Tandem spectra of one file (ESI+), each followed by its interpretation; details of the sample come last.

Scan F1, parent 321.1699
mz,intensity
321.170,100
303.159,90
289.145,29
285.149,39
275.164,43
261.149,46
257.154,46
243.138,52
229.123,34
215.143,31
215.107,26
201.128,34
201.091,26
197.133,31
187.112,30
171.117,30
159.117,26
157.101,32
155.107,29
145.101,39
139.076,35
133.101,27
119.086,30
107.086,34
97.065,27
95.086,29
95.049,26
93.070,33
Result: Ion formula C18H25O5+; adduct and structure open. RT 449 s.
Assigned peaks: 321.170: C18H25O5+ (precursor); 303.159: C18H23O4+ (H2O lost); 289.145: C17H21O4+ (CH4O lost); 285.149: C18H21O3+ (2 H2O lost); 275.164: C17H23O3+ (CH2O2 lost); 261.149: C16H21O3+ (C2H4O2 lost); 257.154: C17H21O2+ (CH2O2 + H2O lost); 243.138: C16H19O2+ (C2H6O3 lost); 229.123: C15H17O2+ (C3H8O3 lost); 215.143: C15H19O+ (C3H6O4 lost); 215.107: C14H15O2+ (C4H10O3 lost); 201.128: C14H17O+ (C4H8O4 lost); 201.091: C13H13O2+ (C5H12O3 lost); 197.133: C15H17+ (C3H8O5 lost); 187.112: C13H15O+ (C5H10O4 lost); 171.117: C13H15+ (C5H10O5 lost); 159.117: C12H15+ (C6H10O5 lost); 157.101: C12H13+ (C6H12O5 lost); 155.107: C9H15O2+ (C9H10O3 lost); 145.101: C11H13+ (C7H12O5 lost); 139.076: C8H11O2+ (C10H14O3 lost); 133.101: C10H13+ (C8H12O5 lost); 119.086: C9H11+; 107.086: C8H11+; 97.065: C6H9O+; 95.086: C7H11+; 95.049: C6H7O+; 93.070: C7H9+

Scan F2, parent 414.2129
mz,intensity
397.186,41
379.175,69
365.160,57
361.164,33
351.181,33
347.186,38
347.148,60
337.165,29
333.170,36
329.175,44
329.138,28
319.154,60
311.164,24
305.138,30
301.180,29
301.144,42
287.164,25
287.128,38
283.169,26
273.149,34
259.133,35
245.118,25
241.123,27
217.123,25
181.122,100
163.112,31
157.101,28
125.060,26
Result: Likely formula C20H28O8 ([M+NH4]+, ion C20H32NO8+). RT 450 s.
Assigned peaks: 397.186: C20H29O8+ (NH3 lost); 379.175: C20H27O7+ (H2O + NH3 lost); 365.160: C19H25O7+ (CH7NO lost); 361.164: C20H25O6+ (2 H2O + NH3 lost); 351.181: C19H27O6+ (CH5NO2 lost); 347.148: C19H23O6+ (CH9NO2 lost); 337.165: C18H25O6+ (C2H7NO2 lost); 333.170: C19H25O5+ (CH7NO3 lost); 329.138: C19H21O5+ (CH11NO3 lost); 319.154: C18H23O5+ (C2H9NO3 lost); 305.138: C17H21O5+ (C3H11NO3 lost); 301.180: C19H25O3+ (CH7NO5 lost); 301.144: C18H21O4+ (C2H11NO4 lost); 287.164: C18H23O3+ (C2H9NO5 lost); 287.128: C17H19O4+ (C3H13NO4 lost); 283.169: C19H23O2+ (CH9NO6 lost); 273.149: C17H21O3+ (C3H11NO5 lost); 217.123: C14H17O2+ (C6H15NO6 lost); 181.122: C11H17O2+; 163.112: C11H15O+; 157.101: C12H13+; 125.060: C7H9O2+

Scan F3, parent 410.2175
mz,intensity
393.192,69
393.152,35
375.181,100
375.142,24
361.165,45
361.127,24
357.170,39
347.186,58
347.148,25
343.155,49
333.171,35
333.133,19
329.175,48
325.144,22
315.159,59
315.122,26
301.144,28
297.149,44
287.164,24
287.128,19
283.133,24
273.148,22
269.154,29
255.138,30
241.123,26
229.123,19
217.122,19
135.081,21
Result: Likely formula C21H28O7 ([M+NH4]+, ion C21H32NO7+). RT 447 s.
Assigned peaks: 393.192: C21H29O7+ (NH3 lost); 375.181: C21H27O6+ (H2O + NH3 lost); 361.165: C20H25O6+ (CH7NO lost); 357.170: C21H25O5+ (2 H2O + NH3 lost); 347.186: C20H27O5+ (CH5NO2 lost); 343.155: C20H23O5+ (CH9NO2 lost); 333.171: C19H25O5+ (C2H7NO2 lost); 333.133: C18H21O6+ (C3H11NO lost); 329.175: C20H25O4+ (CH7NO3 lost); 325.144: C20H21O4+ (CH11NO3 lost); 315.159: C19H23O4+ (C2H9NO3 lost); 315.122: C18H19O5+ (C3H13NO2 lost); 301.144: C18H21O4+ (C3H11NO3 lost); 297.149: C19H21O3+ (C2H11NO4 lost); 287.164: C18H23O3+ (C3H9NO4 lost); 283.133: C18H19O3+ (C3H13NO4 lost); 273.148: C17H21O3+ (C4H11NO4 lost); 269.154: C18H21O2+ (C3H11NO5 lost); 229.123: C15H17O2+ (C6H15NO5 lost); 217.122: C14H17O2+ (C7H15NO5 lost); 135.081: C9H11O+

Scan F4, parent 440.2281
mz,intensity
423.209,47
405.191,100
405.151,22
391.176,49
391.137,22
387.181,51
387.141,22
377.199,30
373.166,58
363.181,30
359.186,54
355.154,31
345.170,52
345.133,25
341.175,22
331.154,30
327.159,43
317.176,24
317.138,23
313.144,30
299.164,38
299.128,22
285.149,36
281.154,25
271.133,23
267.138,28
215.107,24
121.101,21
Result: Likely formula C22H30O8 ([M+NH4]+, ion C22H34NO8+). RT 446 s.
Assigned peaks: 405.191: C22H29O7+ (H2O + NH3 lost); 391.176: C21H27O7+ (CH7NO lost); 387.181: C22H27O6+ (2 H2O + NH3 lost); 373.166: C21H25O6+ (CH9NO2 lost); 363.181: C20H27O6+ (C2H7NO2 lost); 359.186: C21H27O5+ (CH7NO3 lost); 355.154: C21H23O5+ (CH11NO3 lost); 345.170: C20H25O5+ (C2H9NO3 lost); 345.133: C19H21O6+ (C3H13NO2 lost); 341.175: C21H25O4+ (CH9NO4 lost); 331.154: C19H23O5+ (C3H11NO3 lost); 327.159: C20H23O4+ (C2H11NO4 lost); 317.176: C19H25O4+ (C3H9NO4 lost); 313.144: C19H21O4+ (C3H13NO4 lost); 299.164: C19H23O3+ (C3H11NO5 lost); 281.154: C19H21O2+ (C3H13NO6 lost); 215.107: C14H15O2+; 121.101: C9H13+

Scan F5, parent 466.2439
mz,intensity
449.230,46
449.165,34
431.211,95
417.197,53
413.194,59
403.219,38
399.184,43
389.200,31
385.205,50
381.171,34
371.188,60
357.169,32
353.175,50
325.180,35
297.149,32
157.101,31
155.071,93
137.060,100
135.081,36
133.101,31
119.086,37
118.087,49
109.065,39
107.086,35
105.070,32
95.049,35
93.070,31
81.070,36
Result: Ion formula C24H36NO8+; adduct and structure open. RT 450 s.
Assigned peaks: 381.171: C23H25O5+ (CH11NO3 lost); 357.169: C21H25O5+ (C3H11NO3 lost); 353.175: C22H25O4+ (C2H11NO4 lost); 325.180: C21H25O3+ (C3H11NO5 lost); 157.101: C12H13+; 155.071: C8H11O3+; 137.060: C8H9O2+; 135.081: C9H11O+; 133.101: C10H13+; 119.086: C9H11+; 109.065: C7H9O+; 107.086: C8H11+; 105.070: C8H9+; 95.049: C6H7O+; 93.070: C7H9+; 81.070: C6H9+

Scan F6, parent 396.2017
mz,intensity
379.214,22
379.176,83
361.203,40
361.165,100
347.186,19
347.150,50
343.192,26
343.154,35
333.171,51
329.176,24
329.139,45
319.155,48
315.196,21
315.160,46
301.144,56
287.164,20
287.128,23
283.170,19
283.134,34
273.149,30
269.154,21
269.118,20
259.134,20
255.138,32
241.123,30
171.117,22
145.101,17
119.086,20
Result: Likely formula C20H26O7 ([M+NH4]+, ion C20H30NO7+). RT 446 s.
Assigned peaks: 379.176: C20H27O7+ (NH3 lost); 361.165: C20H25O6+ (H2O + NH3 lost); 347.150: C19H23O6+ (CH7NO lost); 343.154: C20H23O5+ (2 H2O + NH3 lost); 333.171: C19H25O5+ (CH5NO2 lost); 329.139: C19H21O5+ (CH9NO2 lost); 319.155: C18H23O5+ (C2H7NO2 lost); 315.160: C19H23O4+ (CH7NO3 lost); 301.144: C18H21O4+ (C2H9NO3 lost); 287.164: C18H23O3+ (C2H7NO4 lost); 287.128: C17H19O4+ (C3H11NO3 lost); 283.170: C19H23O2+ (CH7NO5 lost); 283.134: C18H19O3+ (C2H11NO4 lost); 273.149: C17H21O3+ (C3H9NO4 lost); 269.154: C18H21O2+ (C2H9NO5 lost); 269.118: C17H17O3+ (C3H13NO4 lost); 259.134: C16H19O3+ (C4H11NO4 lost); 255.138: C17H19O2+ (C3H11NO5 lost); 171.117: C13H15+; 145.101: C11H13+; 119.086: C9H11+

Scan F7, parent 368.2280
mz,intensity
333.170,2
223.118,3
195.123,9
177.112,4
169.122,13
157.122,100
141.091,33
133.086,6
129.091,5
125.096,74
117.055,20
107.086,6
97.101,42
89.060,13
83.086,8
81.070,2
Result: Likely formula C16H30O8 ([M+NH4]+, ion C16H34NO8+). RT 453 s.
Assigned peaks: 195.123: C8H19O5+ (C8H15NO3 lost); 177.112: C8H17O4+ (C8H17NO4 lost); 169.122: C10H17O2+ (C6H17NO6 lost); 157.122: C9H17O2+; 141.091: C8H13O2+; 133.086: C6H13O3+; 129.091: C7H13O2+; 125.096: C8H13O+; 117.055: C5H9O3+; 107.086: C8H11+; 97.101: C7H13+; 89.060: C4H9O2+; 83.086: C6H11+

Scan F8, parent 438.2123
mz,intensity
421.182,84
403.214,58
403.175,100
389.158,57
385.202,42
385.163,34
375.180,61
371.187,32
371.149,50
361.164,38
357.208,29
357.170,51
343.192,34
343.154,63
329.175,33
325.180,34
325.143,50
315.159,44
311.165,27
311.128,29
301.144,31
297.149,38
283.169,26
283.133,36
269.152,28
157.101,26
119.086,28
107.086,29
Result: Likely formula C22H28O8 ([M+NH4]+, ion C22H32NO8+). RT 448 s.
Assigned peaks: 403.175: C22H27O7+ (H2O + NH3 lost); 375.180: C21H27O6+ (CH5NO2 lost); 371.149: C21H23O6+ (CH9NO2 lost); 361.164: C20H25O6+ (C2H7NO2 lost); 357.170: C21H25O5+ (CH7NO3 lost); 343.192: C21H27O4+ (CH5NO4 lost); 343.154: C20H23O5+ (C2H9NO3 lost); 329.175: C20H25O4+ (C2H7NO4 lost); 325.180: C21H25O3+ (CH7NO5 lost); 325.143: C20H21O4+ (C2H11NO4 lost); 315.159: C19H23O4+ (C3H9NO4 lost); 311.165: C20H23O3+ (C2H9NO5 lost); 311.128: C19H19O4+ (C3H13NO4 lost); 301.144: C18H21O4+ (C4H11NO4 lost); 297.149: C19H21O3+ (C3H11NO5 lost); 283.169: C19H23O2+ (C3H9NO6 lost); 157.101: C12H13+; 119.086: C9H11+; 107.086: C8H11+

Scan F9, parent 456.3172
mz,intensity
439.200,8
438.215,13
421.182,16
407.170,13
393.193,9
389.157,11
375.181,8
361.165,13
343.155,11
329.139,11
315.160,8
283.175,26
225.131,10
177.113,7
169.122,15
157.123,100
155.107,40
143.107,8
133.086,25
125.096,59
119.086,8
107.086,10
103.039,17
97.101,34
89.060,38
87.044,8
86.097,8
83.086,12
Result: Likely formula C21H42O9 ([M+NH4]+, ion C21H46NO9+). RT 448 s.
Assigned peaks: 283.175: C12H27O7+ (C9H19NO2 lost); 177.113: C8H17O4+; 169.122: C10H17O2+; 157.123: C9H17O2+; 155.107: C9H15O2+; 143.107: C8H15O2+; 133.086: C6H13O3+; 125.096: C8H13O+; 119.086: C9H11+; 107.086: C8H11+; 103.039: C4H7O3+; 97.101: C7H13+; 89.060: C4H9O2+; 87.044: C4H7O2+; 83.086: C6H11+

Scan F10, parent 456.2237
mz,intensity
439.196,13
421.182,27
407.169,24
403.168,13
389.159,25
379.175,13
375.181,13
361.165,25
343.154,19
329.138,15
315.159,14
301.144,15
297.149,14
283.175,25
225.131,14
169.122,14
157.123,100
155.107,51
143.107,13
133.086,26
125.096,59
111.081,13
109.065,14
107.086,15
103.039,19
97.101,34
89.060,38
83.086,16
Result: Likely formula C22H30O9 ([M+NH4]+, ion C22H34NO9+). RT 448 s.
Assigned peaks: 439.196: C22H31O9+ (NH3 lost); 389.159: C21H25O7+ (CH9NO2 lost); 379.175: C20H27O7+ (C2H7NO2 lost); 375.181: C21H27O6+ (CH7NO3 lost); 361.165: C20H25O6+ (C2H9NO3 lost); 343.154: C20H23O5+ (C2H11NO4 lost); 329.138: C19H21O5+ (C3H13NO4 lost); 315.159: C19H23O4+ (C3H11NO5 lost); 297.149: C19H21O3+ (C3H13NO6 lost); 283.175: C12H27O7+ (C10H7NO2 lost); 169.122: C10H17O2+; 157.123: C9H17O2+; 155.107: C9H15O2+; 143.107: C8H15O2+; 133.086: C6H13O3+; 125.096: C8H13O+; 111.081: C7H11O+; 109.065: C7H9O+; 107.086: C8H11+; 103.039: C4H7O3+; 97.101: C7H13+; 89.060: C4H9O2+; 83.086: C6H11+

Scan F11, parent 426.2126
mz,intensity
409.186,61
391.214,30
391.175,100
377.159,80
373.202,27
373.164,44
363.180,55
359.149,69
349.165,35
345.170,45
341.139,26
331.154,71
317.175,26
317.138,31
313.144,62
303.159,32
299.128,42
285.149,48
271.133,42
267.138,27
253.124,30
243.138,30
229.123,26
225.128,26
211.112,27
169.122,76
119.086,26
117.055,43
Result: Likely formula C21H28O8 ([M+NH4]+, ion C21H32NO8+). RT 451 s.
Assigned peaks: 409.186: C21H29O8+ (NH3 lost); 391.175: C21H27O7+ (H2O + NH3 lost); 377.159: C20H25O7+ (CH7NO lost); 373.164: C21H25O6+ (2 H2O + NH3 lost); 363.180: C20H27O6+ (CH5NO2 lost); 359.149: C20H23O6+ (CH9NO2 lost); 349.165: C19H25O6+ (C2H7NO2 lost); 345.170: C20H25O5+ (CH7NO3 lost); 341.139: C20H21O5+ (CH11NO3 lost); 331.154: C19H23O5+ (C2H9NO3 lost); 317.175: C19H25O4+ (C2H7NO4 lost); 317.138: C18H21O5+ (C3H11NO3 lost); 313.144: C19H21O4+ (C2H11NO4 lost); 303.159: C18H23O4+ (C3H9NO4 lost); 299.128: C18H19O4+ (C3H13NO4 lost); 285.149: C18H21O3+ (C3H11NO5 lost); 267.138: C18H19O2+ (C3H13NO6 lost); 243.138: C16H19O2+ (C5H13NO6 lost); 229.123: C15H17O2+ (C6H15NO6 lost); 225.128: C16H17O+; 211.112: C15H15O+; 169.122: C10H17O2+; 119.086: C9H11+; 117.055: C5H9O3+

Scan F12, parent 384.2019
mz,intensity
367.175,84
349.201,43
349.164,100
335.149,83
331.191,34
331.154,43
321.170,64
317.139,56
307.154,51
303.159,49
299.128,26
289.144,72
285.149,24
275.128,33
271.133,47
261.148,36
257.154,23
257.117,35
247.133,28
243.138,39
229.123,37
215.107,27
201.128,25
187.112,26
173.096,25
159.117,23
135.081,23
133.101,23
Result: Likely formula C19H26O7 ([M+NH4]+, ion C19H30NO7+). RT 451 s.
Assigned peaks: 367.175: C19H27O7+ (NH3 lost); 349.164: C19H25O6+ (H2O + NH3 lost); 335.149: C18H23O6+ (CH7NO lost); 331.154: C19H23O5+ (2 H2O + NH3 lost); 321.170: C18H25O5+ (CH5NO2 lost); 317.139: C18H21O5+ (CH9NO2 lost); 307.154: C17H23O5+ (C2H7NO2 lost); 303.159: C18H23O4+ (CH7NO3 lost); 299.128: C18H19O4+ (CH11NO3 lost); 289.144: C17H21O4+ (C2H9NO3 lost); 285.149: C18H21O3+ (CH9NO4 lost); 275.128: C16H19O4+ (C3H11NO3 lost); 271.133: C17H19O3+ (C2H11NO4 lost); 261.148: C16H21O3+ (C3H9NO4 lost); 257.154: C17H21O2+ (C2H9NO5 lost); 257.117: C16H17O3+ (C3H13NO4 lost); 247.133: C15H19O3+ (C4H11NO4 lost); 243.138: C16H19O2+ (C3H11NO5 lost); 201.128: C14H17O+ (C5H13NO6 lost); 187.112: C13H15O+ (C6H15NO6 lost); 173.096: C12H13O+; 159.117: C12H15+; 135.081: C9H11O+; 133.101: C10H13+

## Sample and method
Source given for the study: Ocean Environmental Samples
Instrument: Q Exactive
Method: Q Exactive
Dataset: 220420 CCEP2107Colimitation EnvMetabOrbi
Keywords: Ocean
Accession: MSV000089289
